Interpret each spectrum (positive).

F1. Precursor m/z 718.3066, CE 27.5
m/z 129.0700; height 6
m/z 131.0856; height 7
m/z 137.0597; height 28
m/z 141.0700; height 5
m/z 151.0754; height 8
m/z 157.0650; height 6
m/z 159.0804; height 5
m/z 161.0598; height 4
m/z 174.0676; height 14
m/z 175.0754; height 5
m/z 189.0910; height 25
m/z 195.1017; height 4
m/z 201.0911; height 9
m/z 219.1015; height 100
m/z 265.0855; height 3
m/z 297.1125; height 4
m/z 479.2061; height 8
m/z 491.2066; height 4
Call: Likely formula C36H44O14 ([M+NH4]+, ion C36H48NO14+). Confidence 0.93.
Annotated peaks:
  129.0700 = C10H9+
  131.0856 = C10H11+
  137.0597 = C8H9O2+
  141.0700 = C11H9+
  151.0754 = C9H11O2+
  157.0650 = C11H9O+
  159.0804 = C11H11O+
  161.0598 = C10H9O2+
  174.0676 = C11H10O2+•
  175.0754 = C11H11O2+
  189.0910 = C12H13O2+
  201.0911 = C13H13O2+
  219.1015 = C13H15O3+
  297.1125 = C18H17O4+
  479.2061 = C28H31O7+
  491.2066 = C29H31O7+

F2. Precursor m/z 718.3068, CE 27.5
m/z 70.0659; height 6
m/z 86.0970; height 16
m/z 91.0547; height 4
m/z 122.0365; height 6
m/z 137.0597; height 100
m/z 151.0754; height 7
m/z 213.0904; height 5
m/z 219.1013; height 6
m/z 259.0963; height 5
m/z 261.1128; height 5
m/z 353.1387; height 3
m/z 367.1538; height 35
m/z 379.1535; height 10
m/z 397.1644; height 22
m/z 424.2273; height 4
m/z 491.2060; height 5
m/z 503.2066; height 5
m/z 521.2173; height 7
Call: Likely formula C36H44O14 ([M+NH4]+, ion C36H48NO14+). Confidence 0.96.
Annotated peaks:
  137.0597 = C8H9O2+
  151.0754 = C9H11O2+
  213.0904 = C14H13O2+
  219.1013 = C13H15O3+
  259.0963 = C15H15O4+
  261.1128 = C15H17O4+
  367.1538 = C22H23O5+
  379.1535 = C23H23O5+
  397.1644 = C23H25O6+
  491.2060 = C29H31O7+
  521.2173 = C30H33O8+

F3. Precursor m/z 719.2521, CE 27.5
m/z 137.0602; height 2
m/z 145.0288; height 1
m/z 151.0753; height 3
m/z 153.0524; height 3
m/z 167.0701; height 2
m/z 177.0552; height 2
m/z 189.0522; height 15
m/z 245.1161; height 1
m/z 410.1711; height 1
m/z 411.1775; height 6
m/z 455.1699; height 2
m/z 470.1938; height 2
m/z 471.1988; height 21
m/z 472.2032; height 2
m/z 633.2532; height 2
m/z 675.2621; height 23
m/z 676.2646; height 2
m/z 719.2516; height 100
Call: Likely formula C33H44O16 ([M+Na]+, ion C33H44NaO16+). Confidence 0.99.
Annotated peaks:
  137.0602 = C8H9O2+
  151.0753 = C9H11O2+
  153.0524 = C6H10NaO3+
  167.0701 = C9H11O3+
  177.0552 = C10H9O3+
  189.0522 = C9H10NaO3+
  245.1161 = C13H18NaO3+
  411.1775 = C22H28NaO6+
  455.1699 = C25H27O8+
  471.1988 = C24H32NaO8+
  633.2532 = C30H42NaO13+ (C3H2O3 lost)
  675.2621 = C32H44NaO14+ (CO2 lost)
  719.2516 = C33H44NaO16+ (precursor)

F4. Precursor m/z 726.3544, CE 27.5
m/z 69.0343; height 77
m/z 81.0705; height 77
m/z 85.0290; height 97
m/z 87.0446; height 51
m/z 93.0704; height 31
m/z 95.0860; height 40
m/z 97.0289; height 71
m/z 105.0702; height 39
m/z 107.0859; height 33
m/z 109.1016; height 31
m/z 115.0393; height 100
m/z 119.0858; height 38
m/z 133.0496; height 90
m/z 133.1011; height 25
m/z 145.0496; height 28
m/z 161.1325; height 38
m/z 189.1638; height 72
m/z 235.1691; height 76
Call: Likely formula C32H52O17 ([M+NH4]+, ion C32H56NO17+). Confidence 0.94.
Annotated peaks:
  69.0343 = C4H5O+
  81.0705 = C6H9+
  85.0290 = C4H5O2+
  87.0446 = C4H7O2+
  93.0704 = C7H9+
  95.0860 = C7H11+
  97.0289 = C5H5O2+
  105.0702 = C8H9+
  107.0859 = C8H11+
  109.1016 = C8H13+
  115.0393 = C5H7O3+
  119.0858 = C9H11+
  133.0496 = C5H9O4+
  133.1011 = C10H13+
  145.0496 = C6H9O4+
  161.1325 = C12H17+
  189.1638 = C14H21+
  235.1691 = C15H23O2+

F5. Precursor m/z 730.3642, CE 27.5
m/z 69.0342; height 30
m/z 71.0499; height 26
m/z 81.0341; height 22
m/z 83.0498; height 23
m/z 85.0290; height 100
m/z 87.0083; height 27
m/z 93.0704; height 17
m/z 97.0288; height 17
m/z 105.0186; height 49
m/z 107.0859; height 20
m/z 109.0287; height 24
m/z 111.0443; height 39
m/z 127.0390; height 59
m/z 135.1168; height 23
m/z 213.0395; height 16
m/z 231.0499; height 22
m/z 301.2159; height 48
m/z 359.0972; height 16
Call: Likely formula C35H52O15 ([M+NH4]+, ion C35H56NO15+). Confidence 0.95.
Annotated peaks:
  69.0342 = C4H5O+
  71.0499 = C4H7O+
  81.0341 = C5H5O+
  83.0498 = C5H7O+
  85.0290 = C4H5O2+
  87.0083 = C3H3O3+
  93.0704 = C7H9+
  97.0288 = C5H5O2+
  105.0186 = C3H5O4+
  107.0859 = C8H11+
  109.0287 = C6H5O2+
  111.0443 = C6H7O2+
  127.0390 = C6H7O3+
  135.1168 = C10H15+
  213.0395 = C9H9O6+
  231.0499 = C9H11O7+
  301.2159 = C20H29O2+
  359.0972 = C15H19O10+

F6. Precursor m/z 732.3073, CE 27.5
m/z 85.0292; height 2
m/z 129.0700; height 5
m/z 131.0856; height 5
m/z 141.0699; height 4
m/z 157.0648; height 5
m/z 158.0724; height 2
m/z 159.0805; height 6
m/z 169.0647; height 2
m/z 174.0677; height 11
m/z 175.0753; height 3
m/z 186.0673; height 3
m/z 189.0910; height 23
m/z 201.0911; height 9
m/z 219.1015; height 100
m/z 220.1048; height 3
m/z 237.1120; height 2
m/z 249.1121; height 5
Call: Likely formula C33H46O17 ([M+NH4]+, ion C33H50NO17+). Confidence 0.99.
Annotated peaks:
  129.0700 = C10H9+
  131.0856 = C10H11+
  141.0699 = C11H9+
  157.0648 = C11H9O+
  159.0805 = C11H11O+
  174.0677 = C11H10O2+•
  189.0910 = C12H13O2+
  201.0911 = C13H13O2+
  219.1015 = C13H15O3+
  249.1121 = C14H17O4+

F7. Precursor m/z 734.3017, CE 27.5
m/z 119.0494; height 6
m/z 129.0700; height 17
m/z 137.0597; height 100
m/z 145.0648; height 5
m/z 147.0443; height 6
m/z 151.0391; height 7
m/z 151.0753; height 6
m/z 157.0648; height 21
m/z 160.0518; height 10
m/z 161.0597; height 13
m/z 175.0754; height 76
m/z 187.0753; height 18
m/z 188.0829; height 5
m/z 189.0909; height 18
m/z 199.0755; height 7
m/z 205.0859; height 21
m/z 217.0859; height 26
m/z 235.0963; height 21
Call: Likely formula C36H44O15 ([M+NH4]+, ion C36H48NO15+). Confidence 0.99.
Annotated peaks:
  119.0494 = C8H7O+
  129.0700 = C10H9+
  137.0597 = C8H9O2+
  145.0648 = C10H9O+
  147.0443 = C9H7O2+
  151.0391 = C8H7O3+
  151.0753 = C9H11O2+
  157.0648 = C11H9O+
  160.0518 = C10H8O2+•
  161.0597 = C10H9O2+
  175.0754 = C11H11O2+
  187.0753 = C12H11O2+
  189.0909 = C12H13O2+
  199.0755 = C13H11O2+
  205.0859 = C12H13O3+
  217.0859 = C13H13O3+
  235.0963 = C13H15O4+

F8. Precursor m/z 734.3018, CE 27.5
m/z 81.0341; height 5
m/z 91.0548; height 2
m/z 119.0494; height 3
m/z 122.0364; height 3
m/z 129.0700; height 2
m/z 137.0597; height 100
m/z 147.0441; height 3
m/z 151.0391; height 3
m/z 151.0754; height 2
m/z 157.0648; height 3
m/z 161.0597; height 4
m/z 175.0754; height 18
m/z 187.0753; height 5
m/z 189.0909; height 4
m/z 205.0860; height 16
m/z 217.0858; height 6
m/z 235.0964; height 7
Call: Likely formula C36H44O15 ([M+NH4]+, ion C36H48NO15+). Confidence 0.99.
Annotated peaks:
  81.0341 = C5H5O+
  137.0597 = C8H9O2+
  161.0597 = C10H9O2+
  175.0754 = C11H11O2+
  187.0753 = C12H11O2+
  205.0860 = C12H13O3+
  217.0858 = C13H13O3+
  235.0964 = C13H15O4+

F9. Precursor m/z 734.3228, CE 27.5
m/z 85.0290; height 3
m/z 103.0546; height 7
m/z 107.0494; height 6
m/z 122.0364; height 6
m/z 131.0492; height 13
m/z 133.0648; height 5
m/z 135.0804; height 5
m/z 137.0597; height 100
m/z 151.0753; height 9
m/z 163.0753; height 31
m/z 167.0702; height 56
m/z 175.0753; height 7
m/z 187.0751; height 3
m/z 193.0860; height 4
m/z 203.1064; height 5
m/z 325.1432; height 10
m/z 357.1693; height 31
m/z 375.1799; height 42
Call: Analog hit: Secoisolariciresinol diglucoside | COc1cc(CC(COC2OC(CO)C(O)C(O)C2O)C(COC2OC(CO)C(O)C(O)C2O)Cc2ccc(O)c(OC)c2)ccc1O | [M+NH4]+ | delta +30.0106 | +CH2O. 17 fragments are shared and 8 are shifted. That gives C33H48O17 ([M+NH4]+). The scaffold is a hypothesis.
Annotated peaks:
  85.0290 = C4H5O2+
  103.0546 = C8H7+
  107.0494 = C7H7O+
  131.0492 = C9H7O+
  133.0648 = C9H9O+
  135.0804 = C9H11O+
  137.0597 = C8H9O2+
  151.0753 = C9H11O2+
  163.0753 = C10H11O2+
  167.0702 = C9H11O3+
  175.0753 = C11H11O2+
  187.0751 = C12H11O2+
  193.0860 = C11H13O3+
  203.1064 = C13H15O2+
  325.1432 = C20H21O4+
  357.1693 = C21H25O5+
  375.1799 = C21H27O6+

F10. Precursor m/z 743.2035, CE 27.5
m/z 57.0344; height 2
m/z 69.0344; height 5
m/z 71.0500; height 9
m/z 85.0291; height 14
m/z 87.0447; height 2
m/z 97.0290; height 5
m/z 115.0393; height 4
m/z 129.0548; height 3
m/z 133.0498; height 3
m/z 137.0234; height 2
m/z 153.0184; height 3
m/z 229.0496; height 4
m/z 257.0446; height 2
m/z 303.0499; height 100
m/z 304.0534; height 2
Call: Ion formula C32H39O20+; adduct and structure open. Confidence 1.00.
Annotated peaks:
  69.0344 = C4H5O+
  71.0500 = C4H7O+
  85.0291 = C4H5O2+
  97.0290 = C5H5O2+
  303.0499 = C15H11O7+

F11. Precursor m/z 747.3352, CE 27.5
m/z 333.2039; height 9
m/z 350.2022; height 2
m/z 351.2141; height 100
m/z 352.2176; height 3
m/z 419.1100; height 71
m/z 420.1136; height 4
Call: No confident match or formula.

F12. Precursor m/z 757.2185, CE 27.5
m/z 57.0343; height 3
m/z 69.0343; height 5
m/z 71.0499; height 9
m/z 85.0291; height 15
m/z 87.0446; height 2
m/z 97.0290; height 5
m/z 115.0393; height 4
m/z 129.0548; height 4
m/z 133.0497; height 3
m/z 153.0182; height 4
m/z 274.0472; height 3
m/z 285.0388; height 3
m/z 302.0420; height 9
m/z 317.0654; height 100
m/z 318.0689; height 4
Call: Ion formula C33H41O20+; adduct and structure open. Confidence 1.00.
Annotated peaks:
  69.0343 = C4H5O+
  71.0499 = C4H7O+
  85.0291 = C4H5O2+
  97.0290 = C5H5O2+
  115.0393 = C5H7O3+
  153.0182 = C7H5O4+
  317.0654 = C16H13O7+

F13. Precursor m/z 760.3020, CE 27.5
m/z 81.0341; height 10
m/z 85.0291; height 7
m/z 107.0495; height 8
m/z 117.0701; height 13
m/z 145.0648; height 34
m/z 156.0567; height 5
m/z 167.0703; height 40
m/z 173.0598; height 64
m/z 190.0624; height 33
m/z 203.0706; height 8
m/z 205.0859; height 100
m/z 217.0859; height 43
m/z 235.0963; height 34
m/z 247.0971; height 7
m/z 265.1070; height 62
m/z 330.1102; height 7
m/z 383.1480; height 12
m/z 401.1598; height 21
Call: Level 2: Eleutheroside E | C34H46O18 | [M+NH4]+ | COc1cc(C2OCC3C(c4cc(OC)c(OC5OC(CO)C(O)C(O)C5O)c(OC)c4)OCC23)cc(OC)c1OC1OC(CO)C(O)C(O)C1O A positional isomer or stereoisomer could give the same spectrum.
Annotated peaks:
  81.0341 = C5H5O+
  85.0291 = C4H5O2+
  107.0495 = C7H7O+
  117.0701 = C9H9+
  145.0648 = C10H9O+
  167.0703 = C9H11O3+
  173.0598 = C11H9O2+
  190.0624 = C11H10O3+•
  203.0706 = C12H11O3+
  205.0859 = C12H13O3+
  217.0859 = C13H13O3+
  235.0963 = C13H15O4+
  247.0971 = C14H15O4+
  265.1070 = C14H17O5+
  401.1598 = C22H25O7+

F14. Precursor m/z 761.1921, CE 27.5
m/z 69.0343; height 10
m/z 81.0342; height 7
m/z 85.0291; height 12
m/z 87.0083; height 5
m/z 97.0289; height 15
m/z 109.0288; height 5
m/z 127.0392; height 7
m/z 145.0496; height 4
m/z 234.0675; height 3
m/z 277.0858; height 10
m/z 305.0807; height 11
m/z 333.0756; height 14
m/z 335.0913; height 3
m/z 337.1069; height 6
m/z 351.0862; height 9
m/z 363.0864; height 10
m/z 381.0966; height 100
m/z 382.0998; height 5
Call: Ion formula C35H37O19+; adduct and structure open. Confidence 1.00.
Annotated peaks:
  69.0343 = C4H5O+
  81.0342 = C5H5O+
  85.0291 = C4H5O2+
  87.0083 = C3H3O3+
  97.0289 = C5H5O2+
  109.0288 = C6H5O2+
  127.0392 = C6H7O3+
  145.0496 = C6H9O4+
  277.0858 = C18H13O3+
  305.0807 = C19H13O4+
  333.0756 = C20H13O5+
  337.1069 = C20H17O5+
  351.0862 = C20H15O6+
  363.0864 = C21H15O6+
  381.0966 = C21H17O7+

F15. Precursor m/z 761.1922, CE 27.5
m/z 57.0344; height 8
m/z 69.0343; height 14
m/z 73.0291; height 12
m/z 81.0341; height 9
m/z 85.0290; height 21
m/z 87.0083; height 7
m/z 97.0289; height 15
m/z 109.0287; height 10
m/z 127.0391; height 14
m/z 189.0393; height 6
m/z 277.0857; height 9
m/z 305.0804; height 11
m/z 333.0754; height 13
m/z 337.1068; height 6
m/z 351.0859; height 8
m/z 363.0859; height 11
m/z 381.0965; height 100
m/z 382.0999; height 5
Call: Ion formula C35H37O19+; adduct and structure open. Confidence 1.00.
Annotated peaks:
  57.0344 = C3H5O+
  69.0343 = C4H5O+
  73.0291 = C3H5O2+
  81.0341 = C5H5O+
  85.0290 = C4H5O2+
  87.0083 = C3H3O3+
  97.0289 = C5H5O2+
  109.0287 = C6H5O2+
  127.0391 = C6H7O3+
  189.0393 = C7H9O6+
  277.0857 = C18H13O3+
  305.0804 = C19H13O4+
  333.0754 = C20H13O5+
  337.1068 = C20H17O5+
  351.0859 = C20H15O6+
  363.0859 = C21H15O6+
  381.0965 = C21H17O7+

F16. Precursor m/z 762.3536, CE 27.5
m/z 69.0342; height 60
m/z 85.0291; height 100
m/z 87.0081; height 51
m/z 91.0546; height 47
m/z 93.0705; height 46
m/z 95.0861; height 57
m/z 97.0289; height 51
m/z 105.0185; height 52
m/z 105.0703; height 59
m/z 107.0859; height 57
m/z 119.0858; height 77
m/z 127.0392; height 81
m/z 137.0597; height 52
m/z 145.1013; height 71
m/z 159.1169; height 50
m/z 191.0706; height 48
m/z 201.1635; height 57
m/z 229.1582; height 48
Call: Likely formula C35H52O17 ([M+NH4]+, ion C35H56NO17+). Confidence 0.97.
Annotated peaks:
  69.0342 = C4H5O+
  85.0291 = C4H5O2+
  87.0081 = C3H3O3+
  91.0546 = C7H7+
  93.0705 = C7H9+
  95.0861 = C7H11+
  97.0289 = C5H5O2+
  105.0185 = C3H5O4+
  105.0703 = C8H9+
  107.0859 = C8H11+
  119.0858 = C9H11+
  127.0392 = C6H7O3+
  137.0597 = C8H9O2+
  145.1013 = C11H13+
  159.1169 = C12H15+
  191.0706 = C11H11O3+
  201.1635 = C15H21+
  229.1582 = C16H21O+

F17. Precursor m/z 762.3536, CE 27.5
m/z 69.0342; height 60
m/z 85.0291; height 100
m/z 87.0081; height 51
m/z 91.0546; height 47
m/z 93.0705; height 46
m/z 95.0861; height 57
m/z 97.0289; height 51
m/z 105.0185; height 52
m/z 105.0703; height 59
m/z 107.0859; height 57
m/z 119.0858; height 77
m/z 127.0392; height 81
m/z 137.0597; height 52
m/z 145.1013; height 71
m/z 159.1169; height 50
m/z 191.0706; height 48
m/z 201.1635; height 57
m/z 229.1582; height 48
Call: Likely formula C35H52O17 ([M+NH4]+, ion C35H56NO17+). Confidence 0.97.
Annotated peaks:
  69.0342 = C4H5O+
  85.0291 = C4H5O2+
  87.0081 = C3H3O3+
  91.0546 = C7H7+
  93.0705 = C7H9+
  95.0861 = C7H11+
  97.0289 = C5H5O2+
  105.0185 = C3H5O4+
  105.0703 = C8H9+
  107.0859 = C8H11+
  119.0858 = C9H11+
  127.0392 = C6H7O3+
  137.0597 = C8H9O2+
  145.1013 = C11H13+
  159.1169 = C12H15+
  191.0706 = C11H11O3+
  201.1635 = C15H21+
  229.1582 = C16H21O+

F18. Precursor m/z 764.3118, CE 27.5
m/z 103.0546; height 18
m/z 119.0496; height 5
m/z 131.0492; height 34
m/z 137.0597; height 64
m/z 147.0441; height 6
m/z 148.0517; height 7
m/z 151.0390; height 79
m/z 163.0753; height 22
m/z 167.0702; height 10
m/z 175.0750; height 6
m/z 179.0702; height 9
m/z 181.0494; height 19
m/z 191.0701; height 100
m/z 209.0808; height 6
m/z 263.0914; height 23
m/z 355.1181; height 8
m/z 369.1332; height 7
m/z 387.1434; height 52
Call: Likely formula C37H46O16 ([M+NH4]+, ion C37H50NO16+). Confidence 0.98.
Annotated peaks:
  103.0546 = C8H7+
  119.0496 = C8H7O+
  131.0492 = C9H7O+
  137.0597 = C8H9O2+
  147.0441 = C9H7O2+
  151.0390 = C8H7O3+
  163.0753 = C10H11O2+
  167.0702 = C9H11O3+
  175.0750 = C11H11O2+
  179.0702 = C10H11O3+
  181.0494 = C9H9O4+
  191.0701 = C11H11O3+
  209.0808 = C11H13O4+
  263.0914 = C14H15O5+
  355.1181 = C20H19O6+
  369.1332 = C21H21O6+
  387.1434 = C21H23O7+

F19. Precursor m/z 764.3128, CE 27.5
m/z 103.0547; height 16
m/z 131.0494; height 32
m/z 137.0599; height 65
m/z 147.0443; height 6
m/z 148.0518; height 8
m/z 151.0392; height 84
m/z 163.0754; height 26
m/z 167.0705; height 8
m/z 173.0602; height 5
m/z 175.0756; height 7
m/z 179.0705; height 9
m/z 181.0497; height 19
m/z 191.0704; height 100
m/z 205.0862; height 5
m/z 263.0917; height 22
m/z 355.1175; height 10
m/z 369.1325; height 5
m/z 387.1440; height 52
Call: Likely formula C37H46O16 ([M+NH4]+, ion C37H50NO16+). Class: Lignan glycosides. Confidence 0.98.
Annotated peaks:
  103.0547 = C8H7+
  131.0494 = C9H7O+
  137.0599 = C8H9O2+
  147.0443 = C9H7O2+
  151.0392 = C8H7O3+
  163.0754 = C10H11O2+
  167.0705 = C9H11O3+
  173.0602 = C11H9O2+
  175.0756 = C11H11O2+
  179.0705 = C10H11O3+
  181.0497 = C9H9O4+
  191.0704 = C11H11O3+
  205.0862 = C12H13O3+
  263.0917 = C14H15O5+
  355.1175 = C20H19O6+
  387.1440 = C21H23O7+

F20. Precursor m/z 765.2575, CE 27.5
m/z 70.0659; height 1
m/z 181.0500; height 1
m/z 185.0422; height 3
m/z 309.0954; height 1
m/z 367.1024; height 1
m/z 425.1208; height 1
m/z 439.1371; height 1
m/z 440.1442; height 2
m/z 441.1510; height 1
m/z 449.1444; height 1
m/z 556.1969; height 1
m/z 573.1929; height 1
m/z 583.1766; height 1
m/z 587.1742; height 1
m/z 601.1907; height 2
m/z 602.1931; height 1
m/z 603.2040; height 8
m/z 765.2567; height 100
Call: [M+Na]+ of C34H46O18. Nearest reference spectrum Eleutheroside E, COc1cc(C2OCC3C(c4cc(OC)c(OC5OC(CO)C(O)C(O)C5O)c(OC)c4)OCC23)cc(OC)c1OC1OC(CO)C(O)C(O)C1O; the fit is partial, so an isomer is as likely. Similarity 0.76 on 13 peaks.
Annotated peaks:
  181.0500 = C9H9O4+
  185.0422 = C6H10NaO5+
  309.0954 = C13H18NaO7+
  425.1208 = C21H22NaO8+
  439.1371 = C22H24NaO8+
  440.1442 = C22H25NaO8+•
  449.1444 = C22H25O10+
  587.1742 = C27H32NaO13+
  601.1907 = C28H34NaO13+
  603.2040 = C28H36NaO13+
  765.2567 = C34H46NaO18+ (precursor)

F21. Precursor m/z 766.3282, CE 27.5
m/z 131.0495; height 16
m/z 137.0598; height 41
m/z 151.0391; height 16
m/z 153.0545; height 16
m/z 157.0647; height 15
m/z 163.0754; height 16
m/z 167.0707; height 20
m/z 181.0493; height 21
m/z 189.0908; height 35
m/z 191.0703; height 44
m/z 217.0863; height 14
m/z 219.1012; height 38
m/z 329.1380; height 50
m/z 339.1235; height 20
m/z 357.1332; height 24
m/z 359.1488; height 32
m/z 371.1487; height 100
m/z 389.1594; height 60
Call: Likely formula C37H48O16 ([M+NH4]+, ion C37H52NO16+). Confidence 0.93.
Annotated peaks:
  131.0495 = C9H7O+
  137.0598 = C8H9O2+
  151.0391 = C8H7O3+
  153.0545 = C8H9O3+
  157.0647 = C11H9O+
  163.0754 = C10H11O2+
  167.0707 = C9H11O3+
  181.0493 = C9H9O4+
  189.0908 = C12H13O2+
  191.0703 = C11H11O3+
  217.0863 = C13H13O3+
  219.1012 = C13H15O3+
  329.1380 = C19H21O5+
  339.1235 = C20H19O5+
  357.1332 = C20H21O6+
  359.1488 = C20H23O6+
  371.1487 = C21H23O6+
  389.1594 = C21H25O7+

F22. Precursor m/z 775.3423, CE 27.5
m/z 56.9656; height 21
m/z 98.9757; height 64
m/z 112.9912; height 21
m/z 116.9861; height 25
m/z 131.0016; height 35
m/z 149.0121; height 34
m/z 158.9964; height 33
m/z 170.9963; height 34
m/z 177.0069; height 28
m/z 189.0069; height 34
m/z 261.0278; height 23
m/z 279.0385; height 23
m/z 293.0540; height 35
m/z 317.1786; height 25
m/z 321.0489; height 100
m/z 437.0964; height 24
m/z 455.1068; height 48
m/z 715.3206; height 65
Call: Unassigned.

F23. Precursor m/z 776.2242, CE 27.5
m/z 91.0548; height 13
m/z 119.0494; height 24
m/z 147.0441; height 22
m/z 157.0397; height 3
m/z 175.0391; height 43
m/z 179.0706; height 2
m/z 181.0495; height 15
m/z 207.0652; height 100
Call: No annotation.

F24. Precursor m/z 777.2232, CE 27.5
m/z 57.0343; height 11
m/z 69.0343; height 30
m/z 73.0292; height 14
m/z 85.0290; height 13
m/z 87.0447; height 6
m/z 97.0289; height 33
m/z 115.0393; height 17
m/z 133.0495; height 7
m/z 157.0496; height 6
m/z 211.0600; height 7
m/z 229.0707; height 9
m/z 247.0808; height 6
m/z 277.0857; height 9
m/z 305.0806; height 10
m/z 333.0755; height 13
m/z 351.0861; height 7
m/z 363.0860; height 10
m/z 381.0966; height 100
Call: Ion formula C36H41O19+; adduct and structure open. Confidence 0.99.
Annotated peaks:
  57.0343 = C3H5O+
  69.0343 = C4H5O+
  73.0292 = C3H5O2+
  85.0290 = C4H5O2+
  87.0447 = C4H7O2+
  97.0289 = C5H5O2+
  115.0393 = C5H7O3+
  133.0495 = C5H9O4+
  157.0496 = C7H9O4+
  211.0600 = C10H11O5+
  229.0707 = C10H13O6+
  247.0808 = C10H15O7+
  277.0857 = C18H13O3+
  305.0806 = C19H13O4+
  333.0755 = C20H13O5+
  351.0861 = C20H15O6+
  363.0860 = C21H15O6+
  381.0966 = C21H17O7+

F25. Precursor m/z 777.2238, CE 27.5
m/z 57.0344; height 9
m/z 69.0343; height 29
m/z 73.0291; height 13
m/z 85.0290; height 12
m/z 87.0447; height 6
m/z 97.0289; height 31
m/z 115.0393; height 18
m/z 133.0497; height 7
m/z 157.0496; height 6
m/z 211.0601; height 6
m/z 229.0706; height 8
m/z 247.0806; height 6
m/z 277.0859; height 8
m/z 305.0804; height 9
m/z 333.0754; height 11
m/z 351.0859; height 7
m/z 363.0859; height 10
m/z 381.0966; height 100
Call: Likely formula C36H40O19 ([M+H]+, ion C36H41O19+). Confidence 0.99.
Chance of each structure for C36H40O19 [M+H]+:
  Ciliatoside a, COc1cc2c(OC3OCC(O)(COC4OCC(O)C(O)C4O)C3OC3OCC(O)C(O)C3O)c3c(c(-c4ccc5c(c4)OCO5)c2cc1OC)C(=O)OC3 (13%)
  none of these (87%)
Annotated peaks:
  57.0344 = C3H5O+
  69.0343 = C4H5O+
  73.0291 = C3H5O2+
  85.0290 = C4H5O2+
  87.0447 = C4H7O2+
  97.0289 = C5H5O2+
  115.0393 = C5H7O3+
  133.0497 = C5H9O4+
  157.0496 = C7H9O4+
  211.0601 = C10H11O5+
  229.0706 = C10H13O6+
  247.0806 = C10H15O7+
  277.0859 = C18H13O3+
  305.0804 = C19H13O4+
  333.0754 = C20H13O5+
  351.0859 = C20H15O6+
  363.0859 = C21H15O6+
  381.0966 = C21H17O7+

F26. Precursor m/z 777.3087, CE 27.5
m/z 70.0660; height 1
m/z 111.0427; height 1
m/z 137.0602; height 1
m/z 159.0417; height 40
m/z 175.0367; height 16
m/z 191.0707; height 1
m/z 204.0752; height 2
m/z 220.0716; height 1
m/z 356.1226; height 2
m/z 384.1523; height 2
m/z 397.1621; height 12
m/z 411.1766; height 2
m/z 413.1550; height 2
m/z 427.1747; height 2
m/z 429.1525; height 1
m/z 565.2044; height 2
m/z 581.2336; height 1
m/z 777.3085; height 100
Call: Unassigned.

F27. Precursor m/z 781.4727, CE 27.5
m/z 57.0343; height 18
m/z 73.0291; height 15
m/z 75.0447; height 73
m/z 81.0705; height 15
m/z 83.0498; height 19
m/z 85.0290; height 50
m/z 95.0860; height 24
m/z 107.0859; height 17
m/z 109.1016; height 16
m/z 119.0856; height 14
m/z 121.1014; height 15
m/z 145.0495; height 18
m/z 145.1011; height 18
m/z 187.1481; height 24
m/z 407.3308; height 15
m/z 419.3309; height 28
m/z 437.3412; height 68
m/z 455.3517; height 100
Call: Likely formula C42H68O13 ([M+H]+, ion C42H69O13+). Confidence 0.99.
Annotated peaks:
  57.0343 = C3H5O+
  73.0291 = C3H5O2+
  75.0447 = C3H7O2+
  81.0705 = C6H9+
  83.0498 = C5H7O+
  85.0290 = C4H5O2+
  95.0860 = C7H11+
  107.0859 = C8H11+
  109.1016 = C8H13+
  119.0856 = C9H11+
  121.1014 = C9H13+
  145.0495 = C6H9O4+
  145.1011 = C11H13+
  187.1481 = C14H19+
  407.3308 = C29H43O+
  419.3309 = C30H43O+
  437.3412 = C30H45O2+
  455.3517 = C30H47O3+

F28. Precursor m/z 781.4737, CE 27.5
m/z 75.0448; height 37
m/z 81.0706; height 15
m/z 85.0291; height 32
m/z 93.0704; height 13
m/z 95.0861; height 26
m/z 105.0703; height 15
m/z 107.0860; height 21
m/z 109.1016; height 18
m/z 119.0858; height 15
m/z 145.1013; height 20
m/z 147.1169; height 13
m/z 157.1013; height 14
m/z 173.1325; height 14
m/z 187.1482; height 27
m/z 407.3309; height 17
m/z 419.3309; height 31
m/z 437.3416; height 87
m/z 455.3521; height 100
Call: Likely formula C42H68O13 ([M+H]+, ion C42H69O13+). Confidence 0.99.
Annotated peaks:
  75.0448 = C3H7O2+
  81.0706 = C6H9+
  85.0291 = C4H5O2+
  93.0704 = C7H9+
  95.0861 = C7H11+
  105.0703 = C8H9+
  107.0860 = C8H11+
  109.1016 = C8H13+
  119.0858 = C9H11+
  145.1013 = C11H13+
  147.1169 = C11H15+
  157.1013 = C12H13+
  173.1325 = C13H17+
  187.1482 = C14H19+
  407.3309 = C29H43O+
  419.3309 = C30H43O+
  437.3416 = C30H45O2+
  455.3521 = C30H47O3+

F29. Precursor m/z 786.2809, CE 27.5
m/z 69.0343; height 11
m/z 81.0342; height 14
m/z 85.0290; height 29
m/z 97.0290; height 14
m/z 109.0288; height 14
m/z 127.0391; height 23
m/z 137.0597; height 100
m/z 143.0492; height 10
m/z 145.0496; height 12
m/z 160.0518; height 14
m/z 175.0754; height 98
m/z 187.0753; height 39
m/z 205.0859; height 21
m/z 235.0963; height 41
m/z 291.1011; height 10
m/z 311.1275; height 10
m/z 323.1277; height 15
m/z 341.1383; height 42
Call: Likely formula C35H44O19 ([M+NH4]+, ion C35H48NO19+). Confidence 0.97.
Annotated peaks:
  69.0343 = C4H5O+
  81.0342 = C5H5O+
  85.0290 = C4H5O2+
  97.0290 = C5H5O2+
  109.0288 = C6H5O2+
  127.0391 = C6H7O3+
  137.0597 = C8H9O2+
  143.0492 = C10H7O+
  145.0496 = C6H9O4+
  160.0518 = C10H8O2+•
  175.0754 = C11H11O2+
  187.0753 = C12H11O2+
  205.0859 = C12H13O3+
  235.0963 = C13H15O4+
  291.1011 = C19H15O3+
  311.1275 = C19H19O4+
  323.1277 = C20H19O4+
  341.1383 = C20H21O5+

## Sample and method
Study organism: Rostellularia procumbens
Mass spectrometer: Q Exactive
Title: Reference metabolome of Rostellularia procumbens, several tissues, redundant spectra removed
